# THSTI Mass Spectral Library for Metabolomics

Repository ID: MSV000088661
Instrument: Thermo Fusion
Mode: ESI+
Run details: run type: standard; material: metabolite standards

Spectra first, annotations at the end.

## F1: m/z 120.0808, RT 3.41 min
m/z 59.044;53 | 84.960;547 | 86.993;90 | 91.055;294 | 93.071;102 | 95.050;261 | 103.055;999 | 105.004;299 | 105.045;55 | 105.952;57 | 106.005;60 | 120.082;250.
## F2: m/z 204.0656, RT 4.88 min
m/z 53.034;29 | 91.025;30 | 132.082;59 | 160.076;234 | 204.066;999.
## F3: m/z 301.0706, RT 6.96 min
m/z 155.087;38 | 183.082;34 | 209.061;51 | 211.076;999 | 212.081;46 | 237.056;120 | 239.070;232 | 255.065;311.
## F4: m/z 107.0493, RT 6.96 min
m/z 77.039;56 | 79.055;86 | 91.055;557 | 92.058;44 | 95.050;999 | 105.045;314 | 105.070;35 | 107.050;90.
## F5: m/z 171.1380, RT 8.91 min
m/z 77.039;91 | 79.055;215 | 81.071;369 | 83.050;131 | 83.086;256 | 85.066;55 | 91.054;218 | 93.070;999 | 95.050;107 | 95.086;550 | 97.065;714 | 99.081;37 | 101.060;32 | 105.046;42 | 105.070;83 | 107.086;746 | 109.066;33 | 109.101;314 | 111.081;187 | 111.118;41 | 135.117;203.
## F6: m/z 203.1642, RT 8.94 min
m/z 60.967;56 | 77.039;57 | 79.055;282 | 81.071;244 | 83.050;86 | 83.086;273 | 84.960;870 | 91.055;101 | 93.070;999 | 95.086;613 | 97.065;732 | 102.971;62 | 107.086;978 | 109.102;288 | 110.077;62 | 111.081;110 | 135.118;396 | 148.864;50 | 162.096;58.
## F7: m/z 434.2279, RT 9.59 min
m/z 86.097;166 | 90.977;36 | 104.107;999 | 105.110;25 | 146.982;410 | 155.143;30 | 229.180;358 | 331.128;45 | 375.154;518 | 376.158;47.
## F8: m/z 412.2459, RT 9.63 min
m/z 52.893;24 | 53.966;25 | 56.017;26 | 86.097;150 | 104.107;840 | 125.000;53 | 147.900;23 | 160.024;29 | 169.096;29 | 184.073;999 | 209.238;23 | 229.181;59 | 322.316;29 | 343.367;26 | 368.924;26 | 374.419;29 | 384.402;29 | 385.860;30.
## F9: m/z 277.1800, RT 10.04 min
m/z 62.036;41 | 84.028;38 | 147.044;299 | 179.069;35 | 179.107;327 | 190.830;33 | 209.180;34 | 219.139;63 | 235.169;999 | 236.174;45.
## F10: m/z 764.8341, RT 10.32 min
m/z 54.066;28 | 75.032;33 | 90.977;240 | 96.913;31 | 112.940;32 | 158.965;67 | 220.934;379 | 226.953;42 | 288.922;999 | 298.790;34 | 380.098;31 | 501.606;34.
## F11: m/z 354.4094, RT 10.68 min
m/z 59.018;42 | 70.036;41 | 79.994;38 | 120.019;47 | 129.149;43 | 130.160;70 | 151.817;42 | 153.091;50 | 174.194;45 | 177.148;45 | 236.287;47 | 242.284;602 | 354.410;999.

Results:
F1 (120.0808): The ion is C8H10N+. This ion alone may not settle the call.
Peak formulas, by exact mass: 120.082 = C8H10N+ precursor | 103.055 = C8H7+ (NH3 lost) | 93.071 = C7H9+ (HCN lost) | 91.055 = C7H7+ (CH3N lost)
F2 (204.0656): The ion is C11H10NO3+.
Possible structures for C11H9NO3 [M+H]+ (probability): 4-hydroxy-2-methylquinoline-6-carboxylic acid, Cc1cc(O)c2cc(C(=O)O)ccc2n1 7% | (2-methylquinolin-4-yl) hydrogen carbonate, Cc1cc(OC(=O)O)c2ccccc2n1 3% | none of these 90%
Peak formulas, by exact mass: 204.066 = C11H10NO3+ precursor | 160.076 = C10H10NO+ (CO2 lost) | 132.082 = C9H10N+ (C2O3 lost)
F3 (301.0706): The ion is C16H13O6+.
Peak formulas, by exact mass: 255.065 = C15H11O4+ (CH2O2 lost) | 239.070 = C15H11O3+ (CH2O3 lost) | 211.076 = C14H11O2+ (C2H2O4 lost) | 209.061 = C14H9O2+ (C2H4O4 lost)
F4 (107.0493): The ion is C7H7O+.
Peak formulas, by exact mass: 79.055 = C6H7+ (CO lost) | 77.039 = C6H5+ (CH2O lost)
F5 (171.1380): The ion is C10H19O2+.
Peak formulas, by exact mass: 135.117 = C10H15+ (2 H2O lost) | 111.118 = C8H15+ (C2H4O2 lost) | 111.081 = C7H11O+ (C3H8O lost) | 109.101 = C8H13+ (C2H6O2 lost) | 107.086 = C8H11+ (C2H8O2 lost) | 105.070 = C8H9+ (C2H10O2 lost) | 97.065 = C6H9O+ (C4H10O lost) | 95.086 = C7H11+ (C3H8O2 lost) | 93.070 = C7H9+ (C3H10O2 lost) | 91.054 = C7H7+ (C3H12O2 lost) | 85.066 = C5H9O+ (C5H10O lost) | 83.086 = C6H11+ (C4H8O2 lost) | 83.050 = C5H7O+ (C5H12O lost) | 81.071 = C6H9+ (C4H10O2 lost) | 79.055 = C6H7+ (C4H12O2 lost) | 77.039 = C6H5+ (C4H14O2 lost)
F6 (203.1642): The ion is C11H23O3+.
Possible structures for C11H22O3 [M+H]+ (probability): methyl 10-hydroxydecanoate, COC(=O)CCCCCCCCCO 13% | 4-hydroxy-undecanoic acid, CCCCCCCC(O)CCC(=O)O 4% | none of these 83%
Peak formulas, by exact mass: 111.081 = C7H11O+ (C4H12O2 lost) | 109.102 = C8H13+ (C3H10O3 lost) | 107.086 = C8H11+ (C3H12O3 lost) | 97.065 = C6H9O+ | 95.086 = C7H11+ | 93.070 = C7H9+ | 91.055 = C7H7+ | 83.086 = C6H11+ | 83.050 = C5H7O+ | 81.071 = C6H9+ | 79.055 = C6H7+ | 77.039 = C6H5+
F7 (434.2279): LPC 10:0, C18H38NO7P, [M+Na]+ (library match). Branching and the place of the chain on the backbone are not determined. Belongs to lysophosphatidylcholine.
Peak formulas, by exact mass: 375.154 = C15H29NaO7P+ (C3H9N lost) | 331.128 = C13H25NaO6P+ | 229.180 = C13H25O3+ | 155.143 = C10H19O+ | 146.982 = C2H5NaO4P+ | 104.107 = C5H14NO+ | 86.097 = C5H12N+
F8 (412.2459): Level 3: LPC 10:0 | C18H38NO7P | [M+H]+.
Peak formulas, by exact mass: 184.073 = C5H15NO4P+ | 125.000 = C2H6O4P+ | 104.107 = C5H14NO+ | 86.097 = C5H12N+
F9 (277.1800): The ion is C17H25O3+.
Peak formulas, by exact mass: 235.169 = C15H23O2+ (C2H2O lost) | 219.139 = C14H19O2+ (C3H6O lost) | 179.107 = C11H15O2+ (C6H10O lost) | 147.044 = C9H7O2+
F10 (764.8341): Unassigned.
F11 (354.4094): The ion is C24H52N+. Class: Organonitrogen compounds.
Peak formulas, by exact mass: 354.410 = C24H52N+ precursor | 242.284 = C16H36N+ | 130.160 = C8H20N+
